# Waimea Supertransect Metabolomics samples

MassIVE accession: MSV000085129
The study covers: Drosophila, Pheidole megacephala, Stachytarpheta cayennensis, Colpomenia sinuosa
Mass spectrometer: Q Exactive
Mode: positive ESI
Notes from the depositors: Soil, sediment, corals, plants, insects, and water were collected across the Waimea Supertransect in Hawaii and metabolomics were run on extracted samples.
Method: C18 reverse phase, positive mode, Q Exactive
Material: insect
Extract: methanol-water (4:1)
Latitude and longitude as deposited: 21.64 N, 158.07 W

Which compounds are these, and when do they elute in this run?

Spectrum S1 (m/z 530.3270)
530.3214 (19, C27H49NO7P+ (precursor)), 512.3118 (6), 309.2858 (6), 259.2059 (19, C18H27O+), 241.1953 (15, C18H25+), 199.1481 (6, C15H19+), 185.1333 (6, C14H17+), 184.0735 (100, C5H15NO4P+), 175.1481 (16, C13H19+), 173.1332 (7, C13H17+), 171.1169 (8, C13H15+), 163.1482 (6, C12H19+), 161.1325 (18, C12H17+), 159.1177 (9, C12H15+), 147.1171 (11, C11H15+), 135.1170 (9, C10H15+), 133.1015 (11, C10H13+), 131.0859 (6, C10H11+), 121.1014 (7, C9H13+), 119.0860 (13, C9H11+), 117.0703 (6, C9H9+), 107.0859 (6, C8H11+), 105.0704 (9, C8H9+), 104.1075 (98, C5H14NO+), 95.0857 (6, C7H11+), 91.0548 (7, C7H7+), 86.0970 (21, C5H12N+), 81.0704 (6, C6H9+)
Spectrum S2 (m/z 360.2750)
360.2746 (60, C19H38NO5+ (precursor)), 283.1905 (14), 181.1588 (6, C12H21O+), 163.1482 (6, C12H19+), 85.0290 (100, C4H5O2+)
Spectrum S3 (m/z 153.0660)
153.0660 (59, C7H9N2O2+ (precursor)), 121.0400 (100, C6H5N2O+), 111.0557 (7, C5H7N2O+), 93.0453 (9, C5H5N2+)
Spectrum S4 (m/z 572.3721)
572.3721 (15, C30H55NO7P+ (precursor)), 554.3616 (8, C30H53NO6P+), 184.0735 (100, C5H15NO4P+), 125.0001 (9, C2H6O4P+), 104.1074 (87, C5H14NO+), 86.0970 (23, C5H12N+)
Spectrum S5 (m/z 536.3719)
536.3707 (20, C27H55NO7P+ (precursor)), 518.3593 (8), 184.0734 (100, C5H15NO4P+), 124.9999 (9, C2H6O4P+), 104.1075 (84, C5H14NO+), 86.0970 (19, C5H12N+)
Spectrum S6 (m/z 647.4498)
647.4495 (100, C36H64NaO8+ (precursor)), 629.4422 (10, C36H62NaO7+), 489.3193 (5, C27H46NaO6+), 377.2301 (26, C20H34NaO5+), 359.2194 (24, C20H32NaO4+), 354.0256 (2), 341.2089 (11, C20H30NaO3+), 293.2080 (2), 246.7249 (2), 219.0995 (21, C11H16NaO3+), 179.9406 (2)

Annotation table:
S1 (530.3270): [M+H]+ of LPC 19:4, C27H48NO7P (rule-based lipid annotation). Double-bond position and branching are not determined. Retention time: 5.4 min.
S2 (360.2750): Level 3: CAR 12:0;O | C19H37NO5 | [M+H]+. Retention time: 3.7 min.
S3 (153.0660): Likely formula C7H8N2O2 ([M+H]+, ion C7H9N2O2+). Retention time: 0.9 min.
Candidates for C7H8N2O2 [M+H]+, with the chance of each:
  methyl 3-(1H-imidazol-4-yl)prop-2-enoate, COC(=O)C=Cc1c[nH]cn1 (0.33)
  methyl 3-aminopyridine-4-carboxylate, COC(=O)c1ccncc1N (0.11)
  methyl 1H-diazepine-5-carboxylate, COC(=O)C1=CC=NNC=C1 (0.10)
  none of these (0.46)
S4 (572.3721): Lipid: LPC 22:4 (C30H54NO7P, [M+H]+). Retention time: 6.1 min.
S5 (536.3719): Level 3: LPC 19:1 | C27H54NO7P | [M+H]+. The chain is known only by its carbons and double bonds. Retention time: 6.4 min.
S6 (647.4498): Likely formula C36H64O8 ([M+Na]+, ion C36H64NaO8+). Likely class: Fatty Acyls. Retention time: 8.0 min.
Candidates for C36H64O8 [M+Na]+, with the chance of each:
  CCCCCCCCCCCCC(=O)OCC(CO)OC(=O)CCCC=CCC1C(O)CC(O)C1C=CC(O)CCCCC (0.20)
  CCCCCC(O)C=CC1C(O)CC(=O)C1CCCCCCC(=O)OC(CO)COC(=O)CCCCCCCCCC(C)C (0.09)
  CCCCCC(O)C=CC1C(O)CC(O)C1CC=CCCCC(=O)OC(CO)COC(=O)CCCCCCCCC(C)CC (0.08)
  CCCCCCCCCCCCOCC(=O)OCCOC(=O)CCCCCCC1C(=O)CC(O)C1C=CC(O)CCCCC (0.04)
  CCCCCCCCCCCCC(=O)OC(CO)COC(=O)CCCCCCC1C(O)CC(=O)C1C=CC(O)CCCCC (0.04)
  none of these (0.55)
